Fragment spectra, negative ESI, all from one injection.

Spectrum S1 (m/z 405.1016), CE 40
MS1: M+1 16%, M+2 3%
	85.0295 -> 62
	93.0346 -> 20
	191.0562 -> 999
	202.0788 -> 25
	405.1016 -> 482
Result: Ion formula C14H22NaO12-; adduct and structure open. This ion alone may not settle the call. It comes off at 122 s.
Peak assignments: 405.1016 = C14H22NaO12- (precursor); 191.0562 = C7H11O6-; 85.0295 = C4H5O2-

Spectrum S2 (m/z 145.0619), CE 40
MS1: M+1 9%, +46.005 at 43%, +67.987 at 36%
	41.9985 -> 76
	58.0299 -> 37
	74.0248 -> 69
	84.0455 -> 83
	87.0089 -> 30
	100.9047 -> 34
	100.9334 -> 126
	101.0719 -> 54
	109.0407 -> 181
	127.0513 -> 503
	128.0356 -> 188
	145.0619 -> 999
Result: Neutral formula C5H10N2O3 ([M-H]-); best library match Glutamine, SMILES N=C(O)CCC(N)C(=O)O. Alternative with the same formula: Ala-gly (CC(N)C(=O)NCC(=O)O). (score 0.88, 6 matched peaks). It comes off at 127 s.
Peak assignments: 145.0619 = C5H9N2O3- (precursor); 128.0356 = C5H6NO3- (loss of NH3); 127.0513 = C5H7N2O2- (loss of H2O); 109.0407 = C5H5N2O- (loss of 2 H2O); 101.0719 = C4H9N2O- (loss of CO2); 84.0455 = C4H6NO- (loss of CH3NO2); 74.0248 = C2H4NO2- (loss of C3H5NO)

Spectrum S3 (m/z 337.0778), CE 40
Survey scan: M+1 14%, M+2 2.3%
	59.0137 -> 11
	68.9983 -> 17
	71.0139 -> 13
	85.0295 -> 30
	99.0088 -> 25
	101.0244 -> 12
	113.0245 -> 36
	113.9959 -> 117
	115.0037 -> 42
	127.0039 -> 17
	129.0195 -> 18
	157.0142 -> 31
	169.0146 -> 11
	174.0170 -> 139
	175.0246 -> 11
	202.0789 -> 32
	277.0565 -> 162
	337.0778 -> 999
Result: [M-H]-, C12H18O11, O=C1OC(C(O)CO)C(O)=C1OC1OC(CO)C(O)C(O)C1O, ascorbyl glucoside [level 2] A positional isomer or stereoisomer could give the same spectrum. It comes off at 128 s.
Peak assignments: 337.0778 = C12H17O11- (precursor); 277.0565 = C10H13O9- (loss of C2H4O2); 174.0170 = C6H6O6-•; 169.0146 = C7H5O5- (loss of C5H12O6); 157.0142 = C6H5O5- (loss of C6H12O6); 129.0195 = C5H5O4-; 127.0039 = C5H3O4-; 115.0037 = C4H3O4-; 113.9959 = C4H2O4-•; 113.0245 = C5H5O3-; 101.0244 = C4H5O3-; 99.0088 = C4H3O3-; 85.0295 = C4H5O2-; 71.0139 = C3H3O2-; 68.9983 = C3HO2-; 59.0137 = C2H3O2-

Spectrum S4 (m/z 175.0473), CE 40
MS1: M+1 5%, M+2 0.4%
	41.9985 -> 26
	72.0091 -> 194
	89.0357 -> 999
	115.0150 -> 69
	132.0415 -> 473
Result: [M-H]-, C4H8N4O4, N=C(O)NC(NC(=N)O)C(=O)O, Allantoic acid [level 2]. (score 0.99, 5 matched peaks). It comes off at 128 s.
Peak assignments: 132.0415 = C3H6N3O3- (loss of HNCO); 115.0150 = C3H3N2O3- (loss of CH4N2O); 89.0357 = C2H5N2O2- (loss of C2H2N2O2); 72.0091 = C2H2NO2- (loss of C2H5N3O2); 41.9985 = CNO- (loss of C3H7N3O3)

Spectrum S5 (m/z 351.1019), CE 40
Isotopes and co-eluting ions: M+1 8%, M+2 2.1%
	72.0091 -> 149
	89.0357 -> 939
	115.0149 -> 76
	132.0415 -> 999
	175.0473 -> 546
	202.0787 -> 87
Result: Ion formula C8H15N8O8-; adduct and structure open. Class: Carboxylic acids and derivatives. It comes off at 128 s.
Peak assignments: 175.0473 = C4H7N4O4- (loss of C4H8N4O4); 132.0415 = C3H6N3O3-; 115.0149 = C3H3N2O3-; 89.0357 = C2H5N2O2-; 72.0091 = C2H2NO2-

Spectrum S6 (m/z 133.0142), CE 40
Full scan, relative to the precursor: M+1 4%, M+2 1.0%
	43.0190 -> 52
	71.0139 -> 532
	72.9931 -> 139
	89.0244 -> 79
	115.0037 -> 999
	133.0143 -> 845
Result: C4H6O5, seen as [M-H]-. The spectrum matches Malic acid, O=C(O)CC(O)C(=O)O (MSI level 2). It comes off at 129 s.
Peak assignments: 133.0143 = C4H5O5- (precursor); 115.0037 = C4H3O4- (loss of H2O); 89.0244 = C3H5O3- (loss of CO2); 72.9931 = C2HO3- (loss of C2H4O2); 71.0139 = C3H3O2- (loss of CH2O3); 43.0190 = C2H3O- (loss of C2H2O4)

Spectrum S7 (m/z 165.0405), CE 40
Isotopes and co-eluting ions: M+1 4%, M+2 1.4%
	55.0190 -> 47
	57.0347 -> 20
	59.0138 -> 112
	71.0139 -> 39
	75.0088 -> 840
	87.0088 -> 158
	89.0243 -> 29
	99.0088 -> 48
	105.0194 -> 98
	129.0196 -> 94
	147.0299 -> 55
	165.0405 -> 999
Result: Ion formula C5H9O6-; adduct and structure open. Class: Organooxygen compounds. It comes off at 130 s.
Peak assignments: 165.0405 = C5H9O6- (precursor); 147.0299 = C5H7O5- (loss of H2O); 129.0196 = C5H5O4- (loss of 2 H2O); 105.0194 = C3H5O4- (loss of C2H4O2); 99.0088 = C4H3O3- (loss of CH6O3); 87.0088 = C3H3O3- (loss of C2H6O3); 75.0088 = C2H3O3- (loss of C3H6O3); 71.0139 = C3H3O2- (loss of C2H6O4); 59.0138 = C2H3O2- (loss of C3H6O4); 55.0190 = C3H3O- (loss of C2H6O5)

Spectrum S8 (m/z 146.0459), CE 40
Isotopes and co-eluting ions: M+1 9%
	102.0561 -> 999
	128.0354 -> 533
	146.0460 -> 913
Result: C5H9NO4, seen as [M-H]-; assigned to glutamic acid, NC(CCC(=O)O)C(=O)O. It comes off at 130 s.
Peak assignments: 146.0460 = C5H8NO4- (precursor); 128.0354 = C5H6NO3- (loss of H2O); 102.0561 = C4H8NO2- (loss of CO2)
Possible structures for C5H9NO4 [M-H]- (probability): glutamic acid, NC(CCC(=O)O)C(=O)O: 96%; something else: 4%

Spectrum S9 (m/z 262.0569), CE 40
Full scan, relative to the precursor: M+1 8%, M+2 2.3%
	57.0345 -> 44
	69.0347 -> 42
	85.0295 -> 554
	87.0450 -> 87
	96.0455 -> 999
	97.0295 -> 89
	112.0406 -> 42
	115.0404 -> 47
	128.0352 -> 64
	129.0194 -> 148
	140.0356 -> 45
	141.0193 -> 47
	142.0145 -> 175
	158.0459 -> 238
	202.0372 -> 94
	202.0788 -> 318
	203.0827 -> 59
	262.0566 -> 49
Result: Ion formula C9H12NO8-; adduct and structure open. It comes off at 130 s.
Peak assignments: 262.0566 = C9H12NO8- (precursor); 158.0459 = C6H8NO4- (loss of C3H4O4); 142.0145 = C5H4NO4- (loss of C4H8O4); 141.0193 = C6H5O4- (loss of C3H7NO4); 140.0356 = C6H6NO3- (loss of C3H6O5); 129.0194 = C5H5O4- (loss of C4H7NO4); 128.0352 = C5H6NO3- (loss of C4H6O5); 115.0404 = C5H7O3- (loss of C4H5NO5); 112.0406 = C5H6NO2- (loss of C4H6O6); 97.0295 = C5H5O2- (loss of C4H7NO6); 96.0455 = C5H6NO- (loss of C4H6O7); 87.0450 = C4H7O2- (loss of C5H5NO6); 85.0295 = C4H5O2- (loss of C5H7NO6); 69.0347 = C4H5O- (loss of C5H7NO7); 57.0345 = C3H5O-

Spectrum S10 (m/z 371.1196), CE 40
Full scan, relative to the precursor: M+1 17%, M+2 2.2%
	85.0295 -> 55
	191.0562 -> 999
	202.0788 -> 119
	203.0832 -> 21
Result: C13H23O12-; most likely C13H24O12 as [M-H]-. No structure assigned. It comes off at 131 s.
Peak assignments: 191.0562 = C7H11O6- (loss of C6H12O6); 85.0295 = C4H5O2-

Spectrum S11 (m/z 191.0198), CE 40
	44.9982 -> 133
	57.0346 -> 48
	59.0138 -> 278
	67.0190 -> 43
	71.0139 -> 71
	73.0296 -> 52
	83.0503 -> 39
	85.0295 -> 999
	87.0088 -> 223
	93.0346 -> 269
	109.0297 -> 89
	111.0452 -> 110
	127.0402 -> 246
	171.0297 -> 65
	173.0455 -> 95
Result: C6H8O7, seen as [M-H]-; assigned to Citric acid, O=C(O)CC(O)(CC(=O)O)C(=O)O. It comes off at 131 s.
Peak assignments: 87.0088 = C3H3O3- (loss of C3H4O4); 85.0295 = C4H5O2- (loss of C2H2O5); 73.0296 = C3H5O2- (loss of C3H2O5); 71.0139 = C3H3O2- (loss of C3H4O5); 67.0190 = C4H3O- (loss of C2H4O6); 59.0138 = C2H3O2- acetate or sugar cross-ring ion; 57.0346 = C3H5O- (loss of C3H2O6); 44.9982 = CHO2- (loss of C5H6O5)
Possible structures for C6H8O7 [M-H]- (probability): Citric acid, O=C(O)CC(O)(CC(=O)O)C(=O)O: 90%; something else: 10%

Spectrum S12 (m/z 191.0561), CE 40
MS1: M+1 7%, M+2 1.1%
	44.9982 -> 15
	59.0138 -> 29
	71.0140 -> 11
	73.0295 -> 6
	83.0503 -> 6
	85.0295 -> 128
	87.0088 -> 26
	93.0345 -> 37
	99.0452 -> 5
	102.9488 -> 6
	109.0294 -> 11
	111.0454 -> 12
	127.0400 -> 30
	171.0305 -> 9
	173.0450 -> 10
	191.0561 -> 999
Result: [M-H]-, C7H12O6, O=C(O)C1(O)CC(O)C(O)C(O)C1, Quinic acid [level 2]. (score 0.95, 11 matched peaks) Co-elutes with S10, which gives this ion as a fragment: possibly formed in the source. It comes off at 131 s.
Peak assignments: 191.0561 = C7H11O6- (precursor); 173.0450 = C7H9O5- (loss of H2O); 127.0400 = C6H7O3- (loss of CH2O2 + H2O); 111.0454 = C6H7O2- (loss of CH4O4); 109.0294 = C6H5O2- (loss of CH6O4); 93.0345 = C6H5O- (loss of CH6O5); 87.0088 = C3H3O3- (loss of C4H8O3); 85.0295 = C4H5O2- (loss of C3H6O4); 83.0503 = C5H7O- (loss of C2H4O5); 71.0140 = C3H3O2- (loss of C4H8O4); 59.0138 = C2H3O2- acetate or sugar cross-ring ion

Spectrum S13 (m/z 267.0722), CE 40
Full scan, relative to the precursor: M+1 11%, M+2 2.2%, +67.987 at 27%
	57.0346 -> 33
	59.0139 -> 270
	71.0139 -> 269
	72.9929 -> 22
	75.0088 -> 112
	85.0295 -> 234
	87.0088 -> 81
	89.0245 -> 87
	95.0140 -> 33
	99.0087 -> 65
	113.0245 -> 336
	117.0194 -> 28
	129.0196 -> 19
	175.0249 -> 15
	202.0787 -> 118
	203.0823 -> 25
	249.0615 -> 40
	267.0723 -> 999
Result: Ion formula C9H15O9-; adduct and structure open. It comes off at 135 s.
Peak assignments: 267.0723 = C9H15O9- (precursor); 249.0615 = C9H13O8- (loss of H2O); 175.0249 = C6H7O6- (loss of C3H8O3); 129.0196 = C5H5O4- (loss of C4H10O5); 117.0194 = C4H5O4- (loss of C5H10O5); 113.0245 = C5H5O3- (loss of C4H10O6); 99.0087 = C4H3O3- (loss of C5H12O6); 95.0140 = C5H3O2- (loss of C4H12O7); 89.0245 = C3H5O3- (loss of C6H10O6); 87.0088 = C3H3O3- (loss of C6H12O6); 85.0295 = C4H5O2- (loss of C5H10O7); 75.0088 = C2H3O3- (loss of C7H12O6); 72.9929 = C2HO3- (loss of C7H14O6); 71.0139 = C3H3O2- (loss of C6H12O7); 59.0139 = C2H3O2-; 57.0346 = C3H5O-

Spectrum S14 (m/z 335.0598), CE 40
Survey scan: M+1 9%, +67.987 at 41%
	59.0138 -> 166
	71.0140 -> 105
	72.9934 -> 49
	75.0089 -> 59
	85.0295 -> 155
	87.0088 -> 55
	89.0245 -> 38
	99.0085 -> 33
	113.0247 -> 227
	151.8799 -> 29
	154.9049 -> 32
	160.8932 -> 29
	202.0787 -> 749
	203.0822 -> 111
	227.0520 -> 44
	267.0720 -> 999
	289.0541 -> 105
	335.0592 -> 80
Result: Ion formula C10H16NaO11-; adduct and structure open. This ion alone may not settle the call. It comes off at 135 s.
Peak assignments: 335.0592 = C10H16NaO11- (precursor); 289.0541 = C9H14NaO9- (loss of CH2O2); 267.0720 = C9H15O9- (loss of CHNaO2); 113.0247 = C5H5O3-; 87.0088 = C3H3O3-; 85.0295 = C4H5O2-; 75.0089 = C2H3O3-; 72.9934 = C2HO3-; 71.0140 = C3H3O2-; 59.0138 = C2H3O2-

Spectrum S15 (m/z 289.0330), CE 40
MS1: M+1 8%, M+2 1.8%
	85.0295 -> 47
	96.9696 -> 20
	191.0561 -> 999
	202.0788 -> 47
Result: C7H14O10P-; most likely C7H15O10P as [M-H]-. No structure assigned. It comes off at 137 s.
Peak assignments: 191.0561 = C7H11O6- (loss of H3PO4); 85.0295 = C4H5O2-
Possible structures for C7H15O10P [M-H]- (probability): O=C(O)C(O)CC(O)C(O)C(O)COP(=O)(O)O (in silico): 14%; CC(O)(C(=O)O)C(O)C(O)C(O)COP(=O)(O)O (in silico): 7%; something else: 79%

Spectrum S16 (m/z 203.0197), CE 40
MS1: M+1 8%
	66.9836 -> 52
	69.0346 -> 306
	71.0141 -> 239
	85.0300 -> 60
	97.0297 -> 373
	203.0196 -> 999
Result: C7H7O7-; most likely C7H8O7 as [M-H]-. No structure assigned. It comes off at 140 s.
Peak assignments: 203.0196 = C7H7O7- (precursor); 97.0297 = C5H5O2- (loss of C2H2O5); 85.0300 = C4H5O2- (loss of C3H2O5); 71.0141 = C3H3O2- (loss of C4H4O5); 69.0346 = C4H5O- (loss of C3H2O6)
Possible structures for C7H8O7 [M-H]- (probability): O=C(O)C1=C(O)C(=O)OC1C(O)CO: 4%; 2-(carboxymethyl)-3-hydroxy-5-oxooxolane-2-carboxylic acid, O=C(O)CC1(C(=O)O)OC(=O)CC1O: 3%; 3-(carboxymethyl)-3-hydroxy-5-oxooxolane-2-carboxylic acid, O=C(O)CC1(O)CC(=O)OC1C(=O)O (in silico): 3%; something else: 90%

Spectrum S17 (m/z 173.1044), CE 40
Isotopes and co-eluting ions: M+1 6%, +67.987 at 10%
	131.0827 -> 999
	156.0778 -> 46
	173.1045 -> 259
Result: C6H14N4O2, seen as [M-H]-; assigned to Arginine, NC(N)=NCCCC(N)C(=O)O. It comes off at 141 s.
Peak assignments: 173.1045 = C6H13N4O2- (precursor); 156.0778 = C6H10N3O2- (loss of NH3); 131.0827 = C5H11N2O2- (loss of CH2N2)
Possible structures for C6H14N4O2 [M-H]- (probability): Arginine, NC(N)=NCCCC(N)C(=O)O: 92%; something else: 8%

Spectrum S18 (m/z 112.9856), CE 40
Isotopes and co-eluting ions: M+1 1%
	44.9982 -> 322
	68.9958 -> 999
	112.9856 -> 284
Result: Ion formula C2F3O2-; adduct and structure open. May be an in-source fragment. It comes off at 146 s.
Peak assignments: 112.9856 = C2F3O2- (precursor); 68.9958 = CF3- (loss of CO2)

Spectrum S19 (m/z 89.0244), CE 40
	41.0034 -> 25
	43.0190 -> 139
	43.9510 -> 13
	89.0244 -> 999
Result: Ion formula C3H5O3-; adduct and structure open. It comes off at 147 s.
Peak assignments: 89.0244 = C3H5O3- (precursor); 43.0190 = C2H3O- (loss of CH2O2); 41.0034 = C2HO- (loss of CH4O2)

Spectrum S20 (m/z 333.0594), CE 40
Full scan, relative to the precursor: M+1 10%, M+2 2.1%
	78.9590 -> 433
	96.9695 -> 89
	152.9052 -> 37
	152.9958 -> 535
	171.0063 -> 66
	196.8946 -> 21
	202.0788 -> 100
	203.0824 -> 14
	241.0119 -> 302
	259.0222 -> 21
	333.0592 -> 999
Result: C9H18O11P-; most likely C9H19O11P as [M-H]-. No structure assigned. It comes off at 148 s.
Peak assignments: 333.0592 = C9H18O11P- (precursor); 241.0119 = C6H10O8P- (loss of C3H8O3); 171.0063 = C3H8O6P- (loss of C6H10O5); 152.9958 = C3H6O5P- (loss of C6H12O6); 96.9695 = H2O4P-; 78.9590 = O3P-
Possible structures for C9H19O11P [M-H]- (probability): Glycerylphosphoinositol, O=P(O)(OCC(O)CO)OC1C(O)C(O)C(O)C(O)C1O: 49%; O=P(O)(OCC(O)CO)OC1OC(CO)C(O)C(O)C1O: 7%; O=P(O)(OC(CO)CO)OC1C(O)C(O)C(O)C(O)C1O (in silico): 3%; something else: 41%

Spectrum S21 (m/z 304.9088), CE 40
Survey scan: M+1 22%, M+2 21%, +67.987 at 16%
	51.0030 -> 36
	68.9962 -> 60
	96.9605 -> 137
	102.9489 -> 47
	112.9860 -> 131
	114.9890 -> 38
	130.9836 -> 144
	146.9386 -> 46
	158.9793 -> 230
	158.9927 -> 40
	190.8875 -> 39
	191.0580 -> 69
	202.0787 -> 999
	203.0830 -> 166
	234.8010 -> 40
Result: No confident match or formula. It comes off at 150 s.

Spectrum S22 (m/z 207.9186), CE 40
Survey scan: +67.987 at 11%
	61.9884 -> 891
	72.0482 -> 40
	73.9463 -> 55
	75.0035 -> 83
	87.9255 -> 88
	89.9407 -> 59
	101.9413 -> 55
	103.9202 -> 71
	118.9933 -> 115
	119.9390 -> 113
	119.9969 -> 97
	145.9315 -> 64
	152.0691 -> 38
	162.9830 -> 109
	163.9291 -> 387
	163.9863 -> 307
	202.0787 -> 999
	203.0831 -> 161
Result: Unknown. It comes off at 174 s.

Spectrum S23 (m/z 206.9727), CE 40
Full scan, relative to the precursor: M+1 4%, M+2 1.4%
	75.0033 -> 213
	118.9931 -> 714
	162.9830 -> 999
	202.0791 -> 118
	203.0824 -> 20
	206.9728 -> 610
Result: No annotation. It comes off at 175 s.

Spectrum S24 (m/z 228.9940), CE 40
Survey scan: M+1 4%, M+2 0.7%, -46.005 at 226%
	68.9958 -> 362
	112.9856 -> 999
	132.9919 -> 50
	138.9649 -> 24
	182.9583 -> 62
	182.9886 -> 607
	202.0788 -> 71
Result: Ion formula C4H3F6O4-; adduct and structure open. It comes off at 177 s.
Peak assignments: 182.9886 = C3HF6O2- (loss of CH2O2); 132.9919 = C2HF4O2- (loss of C2H2F2O2); 112.9856 = C2F3O2- (loss of C2H3F3O2); 68.9958 = CF3- (loss of C3H3F3O4)

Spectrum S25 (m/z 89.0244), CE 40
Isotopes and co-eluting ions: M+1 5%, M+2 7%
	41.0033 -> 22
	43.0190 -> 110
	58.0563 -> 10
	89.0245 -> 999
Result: Ion formula C3H5O3-; adduct and structure open. It comes off at 180 s.
Peak assignments: 89.0245 = C3H5O3- (precursor); 43.0190 = C2H3O- (loss of CH2O2); 41.0033 = C2HO- (loss of CH4O2)

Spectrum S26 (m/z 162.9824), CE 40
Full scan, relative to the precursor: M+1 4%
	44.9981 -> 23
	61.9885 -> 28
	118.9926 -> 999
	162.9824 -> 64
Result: C3HF5O2, seen as [M-H]-; assigned to PFPrA, O=C(O)C(F)(F)C(F)(F)F. It comes off at 208 s.
Peak assignments: 162.9824 = C3F5O2- (precursor); 118.9926 = C2F5- (loss of CO2)
Possible structures for C3HF5O2 [M-H]- (probability): PFPrA, O=C(O)C(F)(F)C(F)(F)F: 93%; something else: 7%

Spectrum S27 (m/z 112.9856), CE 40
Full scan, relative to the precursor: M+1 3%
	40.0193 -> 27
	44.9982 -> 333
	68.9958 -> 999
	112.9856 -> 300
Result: Ion formula C2F3O2-; adduct and structure open. May be an in-source fragment. It comes off at 208 s.
Peak assignments: 112.9856 = C2F3O2- (precursor); 68.9958 = CF3- (loss of CO2)

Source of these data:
Mass spectrometer: Thermo Orbitrap Exploris 240
Run type: pooled QC
Run details: treatment factor: No Treatment; tissue factor: Pooled Sample; chromatography: HILIC; Acquity BEH (50 mm length × 2.1 mm i.d. 1.7 µm particle size); material: Plant
Title: Untargeted analysis of Gastrolobium bilobum
Accession: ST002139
